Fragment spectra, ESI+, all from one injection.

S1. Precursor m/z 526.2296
121.029|999 C7H5O2+
283.081|601 C13H15O7+
265.071|225 C13H13O6+
139.039|220 C7H7O3+
227.127|172 C12H19O4+
526.235|105
209.118|59 C12H17O3+
191.107|53 C12H15O2+
299.084|45
127.040|44 C6H7O3+
ID: Likely formula C25H32O11 ([M+NH4]+, ion C25H36NO11+). Eluted at 5.0 min.
Candidates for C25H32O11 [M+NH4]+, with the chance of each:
- 0.19 O=C(O)CC1CCC(=O)C1CC=CCCOC1OC(COC(=O)c2ccc(O)cc2)C(O)C(O)C1O (in silico)
- 0.81 something else

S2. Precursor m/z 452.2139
93.070|999 C7H9+
127.039|514 C6H7O3+
81.071|450 C6H9+
85.029|361 C4H5O2+
145.050|329 C6H9O4+
105.019|323 C3H5O4+
91.055|302 C7H7+
107.086|284 C8H11+
108.094|270
231.050|227 C9H11O7+
59.050|196 C3H7O+
97.029|160 C5H5O2+
152.120|149
67.055|146 C5H7+
55.055|129 C4H7+
109.102|109 C8H13+
95.086|106 C7H11+
109.029|103 C6H5O2+
ID: Likely formula C19H30O11 ([M+NH4]+, ion C19H34NO11+). Eluted at 5.0 min.

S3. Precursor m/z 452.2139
93.070|999 C7H9+
127.039|562 C6H7O3+
81.071|494 C6H9+
105.019|429 C3H5O4+
145.050|396 C6H9O4+
85.029|363 C4H5O2+
107.086|319 C8H11+
91.055|274 C7H7+
108.094|263
231.050|258 C9H11O7+
59.050|245 C3H7O+
97.029|171 C5H5O2+
67.055|165 C5H7+
152.120|146
95.086|143 C7H11+
55.055|130 C4H7+
109.029|128 C6H5O2+
79.055|118 C6H7+
ID: Likely formula C19H30O11 ([M+NH4]+, ion C19H34NO11+). Eluted at 5.0 min.

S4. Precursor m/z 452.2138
93.070|999 C7H9+
81.071|530 C6H9+
127.039|525 C6H7O3+
105.019|448 C3H5O4+
145.050|407 C6H9O4+
85.029|382 C4H5O2+
107.086|324 C8H11+
91.055|291 C7H7+
108.094|279
231.050|257 C9H11O7+
59.050|241 C3H7O+
152.120|186
97.029|177 C5H5O2+
67.055|163 C5H7+
55.055|158 C4H7+
95.086|146 C7H11+
109.102|139 C8H13+
109.029|131 C6H5O2+
ID: Likely formula C19H30O11 ([M+NH4]+, ion C19H34NO11+). Eluted at 5.0 min.

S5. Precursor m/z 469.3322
187.148|999 C14H19+
405.316|739 C29H41O+ (loss of CH2O2 + H2O)
205.159|710 C14H21O+
201.164|701 C15H21+
423.326|595
199.148|467 C15H19+
469.332|422 precursor
173.133|418 C13H17+
119.086|391 C9H11+
189.164|383 C14H21+
451.320|360 C30H43O3+ (loss of H2O)
175.148|358 C13H19+
219.175|339 C15H23O+
203.144|311 C14H19O+
145.102|306 C11H13+
147.117|299 C11H15+
159.117|297 C12H15+
121.102|288 C9H13+
ID: Level 3: related to the [M+H]+ ion of a known compound, C=C(C)C1CCC2(C(=O)O)CCC3(C)C(CCC4C5(C)CCC(=O)C(C)(C)C5C(O)CC43C)C12, with -H2 (-2.0157 Da). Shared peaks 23, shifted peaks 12. Formula C30H44O4, [M+H]+. Likely change: two fewer hydrogens (one more ring or double bond). The formula is firmer than the structure. Eluted at 5.0 min.

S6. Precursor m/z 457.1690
457.169|999 precursor
141.052|640 C5H10NaO3+
169.011|567 C5H6NaO5+
271.043|559 C9H12NaO8+ (loss of C10H18O3)
287.038|488 C9H12NaO9+ (loss of C10H18O2)
243.048|458 C8H12NaO7+
169.048|400 C6H10NaO4+
227.053|381 C8H12NaO6+
413.180|378 C18H30NaO9+ (loss of CO2)
127.000|370 C3H4NaO4+
133.102|352 C10H13+
183.027|332 C6H8NaO5+
191.143|331 C13H19O+
213.037|206 C7H10NaO6+
371.169|195 C16H28NaO8+ (loss of C3H2O3)
272.049|194
182.018|182
395.169|178 C18H28NaO8+ (loss of CH2O3)
ID: Likely formula C19H30O11 ([M+Na]+, ion C19H30NaO11+). Eluted at 5.0 min.

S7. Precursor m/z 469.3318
187.148|999 C14H19+
423.326|956
205.159|912 C14H21O+
405.316|904 C29H41O+ (loss of CH2O2 + H2O)
201.164|895 C15H21+
469.332|576 precursor
199.148|548 C15H19+
173.133|461 C13H17+
175.148|452 C13H19+
451.321|434 C30H43O3+ (loss of H2O)
119.086|434 C9H11+
177.164|429 C13H21+
203.143|420 C14H19O+
189.164|367 C14H21+
147.117|346 C11H15+
217.159|322 C15H21O+
95.086|312 C7H11+
145.101|310 C11H13+
ID: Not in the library, but it fragments like a known compound (C=C(C)C1CCC2(C(=O)O)CCC3(C)C(CCC4C5(C)CCC(=O)C(C)(C)C5C(O)CC43C)C12) offset by -2.0157 = -H2. 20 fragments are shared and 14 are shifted. So [M+H]+ of C30H44O4. Treat the relationship as a lead only. Eluted at 5.0 min.

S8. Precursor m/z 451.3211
405.316|999 C29H41O+ (loss of CH2O2)
451.321|840 precursor
187.148|420 C14H19+
199.148|403 C15H19+
201.164|390 C15H21+
213.164|358 C16H21+
175.148|247 C13H19+
121.102|213 C9H13+
259.169|210 C17H23O2+ (loss of C13H20O)
119.086|200 C9H11+
433.310|200 C30H41O2+ (loss of H2O)
107.086|199 C8H11+
173.133|198 C13H17+
133.101|194 C10H13+
205.159|185 C14H21O+
145.101|166 C11H13+
407.331|165 C29H43O+ (loss of CO2)
95.086|162 C7H11+
ID: The ion is C30H43O3+. Eluted at 5.1 min.

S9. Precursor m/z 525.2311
525.232|999 precursor
289.053|373 C9H14NaO9+
481.243|308 C23H38NaO9+ (loss of CO2)
287.037|182 C9H12NaO9+
277.177|77 C15H26NaO3+
259.168|69 C15H24NaO2+
439.232|52 C21H36NaO8+ (loss of C3H2O3)
507.217|49
261.183|46 C15H26NaO2+
245.063|45 C8H14NaO7+
249.972|35
372.455|33
93.130|30
67.910|25
ID: Likely formula C24H38O11 ([M+Na]+, ion C24H38NaO11+). Eluted at 5.1 min.

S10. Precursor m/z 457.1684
457.168|999 precursor
169.011|500 C5H6NaO5+
127.000|460 C3H4NaO4+
169.047|451 C6H10NaO4+
243.048|371 C8H12NaO7+
141.052|360 C5H10NaO3+
227.053|265 C8H12NaO6+
271.043|265 C9H12NaO8+ (loss of C10H18O3)
183.027|243 C6H8NaO5+
287.038|232 C9H12NaO9+ (loss of C10H18O2)
272.051|194
413.179|187 C18H30NaO9+ (loss of CO2)
213.038|145 C7H10NaO6+
255.048|141 C9H12NaO7+
211.022|116 C7H8NaO6+
399.126|110 C16H24NaO10+ (loss of C3H6O)
289.053|103 C9H14NaO9+ (loss of C10H16O2)
186.014|91
ID: Likely formula C19H30O11 ([M+Na]+, ion C19H30NaO11+). Eluted at 5.1 min.

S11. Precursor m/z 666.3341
203.180|999 C15H23+
147.117|349 C11H15+
95.086|292 C7H11+
107.086|257 C8H11+
127.039|244 C6H7O3+
109.102|230 C8H13+
85.029|227 C4H5O2+
105.019|220 C3H5O4+
333.792|183
105.070|182 C8H9+
81.070|172 C6H9+
145.050|159 C6H9O4+
93.070|147 C7H9+
121.101|141 C9H13+
133.101|127 C10H13+
333.754|116
109.028|110 C6H5O2+
123.117|103 C9H15+
ID: Likely formula C30H48O15 ([M+NH4]+, ion C30H52NO15+). Eluted at 5.2 min.

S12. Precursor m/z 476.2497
105.019|999 C3H5O4+
127.039|791 C6H7O3+
211.170|695 C13H23O2+
85.029|658 C4H5O2+
193.159|640 C13H21O+
175.148|416 C13H19+
145.049|385 C6H9O4+
135.117|331 C10H15+
231.052|313
109.029|256 C6H5O2+
109.102|192 C8H13+
97.029|171 C5H5O2+
119.086|144 C9H11+
177.164|142 C13H21+
133.102|109 C10H13+
87.008|107 C3H3O3+
159.030|85 C6H7O5+
99.045|81 C5H7O2+
ID: Likely formula C22H34O10 ([M+NH4]+, ion C22H38NO10+). Eluted at 5.3 min.
Candidates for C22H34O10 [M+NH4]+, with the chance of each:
- 0.19 CC1=CC(=O)CC(C)(C)C1CCC(C)OC1OC(COC(=O)CC(=O)O)C(O)C(O)C1O
- 0.81 something else

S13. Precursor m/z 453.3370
453.337|999 precursor
201.164|316 C15H21+
407.332|239 C29H43O+ (loss of CH2O2)
189.164|154 C14H21+
215.180|151 C16H23+
159.117|122 C12H15+
435.328|104 C30H43O2+ (loss of H2O)
187.148|103 C14H19+
203.179|99 C15H23+
333.782|93
243.212|92 C18H27+
119.086|88 C9H11+
173.132|76 C13H17+
175.148|76 C13H19+
135.117|75 C10H15+
389.321|66 C29H41+ (loss of CH2O2 + H2O)
161.133|64 C12H17+
177.164|60 C13H21+
ID: The ion is C30H45O3+. Eluted at 5.3 min.

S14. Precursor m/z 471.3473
205.159|999 C14H21O+
407.330|486 C29H43O+ (loss of CH2O2 + H2O)
425.343|311 C29H45O2+ (loss of CH2O2)
471.348|209 precursor
177.164|177 C13H21+
453.335|172 C30H45O3+ (loss of H2O)
395.330|165 C28H43O+ (loss of C2H4O3)
219.174|145 C15H23O+
189.165|143 C14H21+
265.180|143 C16H25O3+
247.170|120 C16H23O2+
161.133|116 C12H17+
201.164|112 C15H21+
107.086|105 C8H11+
203.178|102
149.132|97 C11H17+
233.191|93 C16H25O+
179.144|91 C12H19O+
ID: The ion is C30H47O4+. Eluted at 5.3 min.

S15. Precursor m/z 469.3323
423.326|999 C29H43O2+ (loss of CH2O2)
469.332|588 precursor
405.315|376 C29H41O+ (loss of CH2O2 + H2O)
451.321|346 C30H43O3+ (loss of H2O)
121.101|288 C9H13+
133.101|202 C10H13+
219.174|201 C15H23O+
191.143|200 C13H19O+
259.207|200 C18H27O+
201.164|198 C15H21+
205.158|186 C14H21O+
173.133|177 C13H17+
151.112|175 C10H15O+
187.149|168 C14H19+
175.149|168 C13H19+
125.097|158 C8H13O+
95.086|157 C7H11+
161.132|155 C12H17+
ID: The ion is C30H45O4+. Eluted at 5.6 min.

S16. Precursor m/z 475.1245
91.055|999 C7H7+
335.091|709 C20H15O5+ (loss of C3H8O6)
293.081|443 C18H13O4+ (loss of C5H10O7)
311.092|317 C18H15O5+ (loss of C5H8O6)
353.101|214 C20H17O6+ (loss of C3H6O5)
439.103|159 C23H19O9+ (loss of 2 H2O)
323.092|116 C19H15O5+ (loss of C4H8O6)
457.114|112 C23H21O10+ (loss of H2O)
233.044|102 C12H9O5+
421.091|76 C23H17O8+ (loss of 3 H2O)
317.080|71 C20H13O4+ (loss of C3H10O7)
191.034|71 C10H7O4+
257.080|58 C15H13O4+
129.018|49 C5H5O4+
203.035|43
97.029|42 C5H5O2+
245.044|40 C13H9O5+
ID: Tentative composition C23H23O11+. Eluted at 5.6 min.

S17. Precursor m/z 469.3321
423.326|999 C29H43O2+ (loss of CH2O2)
469.332|644 precursor
451.321|346 C30H43O3+ (loss of H2O)
405.315|310 C29H41O+ (loss of CH2O2 + H2O)
205.159|261 C14H21O+
121.101|205 C9H13+
191.143|199 C13H19O+
259.206|186 C18H27O+
133.101|179 C10H13+
109.102|175 C8H13+
201.164|170 C15H21+
151.112|163 C10H15O+
231.175|163 C16H23O+
173.133|154 C13H17+
187.148|152 C14H19+
175.148|151 C13H19+
125.096|138 C8H13O+
219.174|134 C15H23O+
ID: The ion is C30H45O4+. Eluted at 5.6 min.

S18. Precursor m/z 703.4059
703.406|999 precursor
127.039|467 C6H7O3+
437.342|379 C30H45O2+
205.159|331 C14H21O+
145.050|289 C6H9O4+
249.060|248 C9H13O8+
147.117|169 C11H15+
187.148|162 C14H19+
231.050|160 C9H11O7+
419.330|123 C30H43O+
145.101|64 C11H13+
455.351|54 C30H47O3+
379.299|51 C27H39O+
97.029|50 C5H5O2+
285.222|47 C20H29O+
223.169|42 C14H23O2+
407.332|41 C29H43O+
685.397|35 C39H57O10+ (loss of H2O)
ID: The ion is C39H59O11+. Eluted at 5.6 min.

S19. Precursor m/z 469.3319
423.326|999 C29H43O2+ (loss of CH2O2)
469.331|601 precursor
405.314|375 C29H41O+ (loss of CH2O2 + H2O)
451.323|322 C30H43O3+ (loss of H2O)
121.102|248 C9H13+
133.102|246 C10H13+
205.159|213 C14H21O+
135.117|209 C10H15+
259.206|192 C18H27O+
203.143|185 C14H19O+
191.144|172 C13H19O+
151.112|171 C10H15O+
175.148|171 C13H19+
95.086|169 C7H11+
203.180|164 C15H23+
109.102|160 C8H13+
231.175|154 C16H23O+
393.316|152 C28H41O+ (loss of C2H4O3)
ID: The ion is C30H45O4+. Eluted at 5.6 min.

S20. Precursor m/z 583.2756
165.091|999 C10H13O2+
299.201|882 C20H27O2+
205.122|492 C13H17O2+
191.107|443 C12H15O2+
127.039|431 C6H7O3+
85.029|399 C4H5O2+
317.211|320 C20H29O3+
257.154|283 C17H21O2+
105.019|210 C3H5O4+
217.122|208 C14H17O2+
145.050|204 C6H9O4+
95.086|195 C7H11+
203.107|186 C13H15O2+
361.025|174
109.029|151 C6H5O2+
97.029|122 C5H5O2+
287.202|99 C19H27O2+
231.050|89 C9H11O7+
ID: Likely formula C29H42O12 ([M+H]+, ion C29H43O12+). Eluted at 5.6 min.

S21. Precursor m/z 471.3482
453.337|999 C30H45O3+ (loss of H2O)
435.326|798 C30H43O2+ (loss of 2 H2O)
471.347|508 precursor
417.315|83 C30H41O+ (loss of 3 H2O)
333.820|83
423.325|62 C29H43O2+ (loss of CH4O2)
205.159|41 C14H21O+
149.133|41 C11H17+
ID: The ion is C30H47O4+. Likely class: Prenol lipids. Eluted at 5.8 min.

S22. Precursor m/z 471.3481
453.337|999 C30H45O3+ (loss of H2O)
435.326|833 C30H43O2+ (loss of 2 H2O)
471.347|507 precursor
417.317|64 C30H41O+ (loss of 3 H2O)
189.164|49 C14H21+
423.327|43 C29H43O2+ (loss of CH4O2)
ID: The ion is C30H47O4+. Eluted at 5.8 min.

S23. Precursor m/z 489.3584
471.348|999 C30H47O4+ (loss of H2O)
453.337|671 C30H45O3+ (loss of 2 H2O)
489.362|293 precursor
229.158|85 C16H21O+
251.164|69 C15H23O3+
247.170|61 C16H23O2+
205.081|49
147.116|46 C11H15+
84.094|44
ID: The ion is C30H49O5+. Eluted at 5.8 min.
Candidates, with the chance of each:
- 0.30 Gymnemagenin, CC1(C)CC2C3=CCC4C5(C)CCC(O)C(C)(CO)C5CCC4(C)C3(C)CC(O)C2(CO)C(O)C1O as [M+H-H2O]+
- 0.04 CC1(C)CCC2(CO)C(O)CC3(C)C(=CC(=O)C4C5(C)CCC(O)C(C)(CO)C5CCC43C)C2C1 as [M+H]+
- 0.03 Aescigenin, CC1(C)CC2C3=CCC4C5(C)CCC(O)C(C)(CO)C5CCC4(C)C3(C)CC3OC1C(O)C32CO as [M+H]+
- 0.63 something else

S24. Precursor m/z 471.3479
453.337|999 C30H45O3+ (loss of H2O)
435.326|920 C30H43O2+ (loss of 2 H2O)
471.348|518 precursor
333.804|216
205.159|183 C14H21O+
189.165|110 C14H21+
333.766|109
201.165|104
407.330|97 C29H43O+ (loss of CH2O2 + H2O)
187.148|78 C14H19+
421.241|78
423.329|77
427.695|65
159.117|59 C12H15+
227.763|59
62.027|59
ID: The ion is C30H47O4+. Eluted at 5.8 min.

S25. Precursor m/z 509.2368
289.053|999 C9H14NaO9+
509.236|474 precursor
287.038|159 C9H12NaO9+
245.063|91 C8H14NaO7+
465.246|73 C23H38NaO8+ (loss of CO2)
ID: Likely formula C24H38O10 ([M+Na]+, ion C24H38NaO10+). Eluted at 5.9 min.

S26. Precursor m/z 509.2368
289.053|999 C9H14NaO9+
509.236|467 precursor
287.038|151 C9H12NaO9+
245.063|90 C8H14NaO7+
465.246|88 C23H38NaO8+ (loss of CO2)
ID: Likely formula C24H38O10 ([M+Na]+, ion C24H38NaO10+). Eluted at 5.9 min.

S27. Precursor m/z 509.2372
289.053|999 C9H14NaO9+
509.236|445 precursor
287.037|150 C9H12NaO9+
465.246|93 C23H38NaO8+ (loss of CO2)
245.064|78 C8H14NaO7+
ID: Likely formula C24H38O10 ([M+Na]+, ion C24H38NaO10+). Eluted at 5.9 min.

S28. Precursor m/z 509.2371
289.053|999 C9H14NaO9+
491.225|819 C24H36NaO9+ (loss of H2O)
287.037|603 C9H12NaO9+
347.186|496 C20H27O5+ (loss of C4H11NaO5)
509.232|410 precursor
333.814|231
329.174|201
245.063|150 C8H14NaO7+
333.773|145
261.183|95 C15H26NaO2+
447.241|94
243.048|85 C8H12NaO7+
287.160|83
421.242|77
474.170|70
82.926|64
342.397|64
62.900|58
ID: Likely formula C24H38O10 ([M+Na]+, ion C24H38NaO10+). Eluted at 5.9 min.

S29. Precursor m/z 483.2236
235.169|999 C15H23O2+
217.159|401 C15H21O+
127.039|108 C6H7O3+
85.029|67 C4H5O2+
199.148|57 C15H19+
189.164|46 C14H21+
145.050|43 C6H9O4+
453.024|41
173.133|41 C13H17+
175.149|41 C13H19+
ID: Likely formula C24H34O10 ([M+H]+, ion C24H35O10+). Eluted at 5.9 min.

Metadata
Organism or sample type: Melissa officinalis
Instrument: Orbitrap Fusion
This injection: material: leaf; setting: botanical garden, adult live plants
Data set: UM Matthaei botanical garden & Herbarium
Tags: Plant peptides
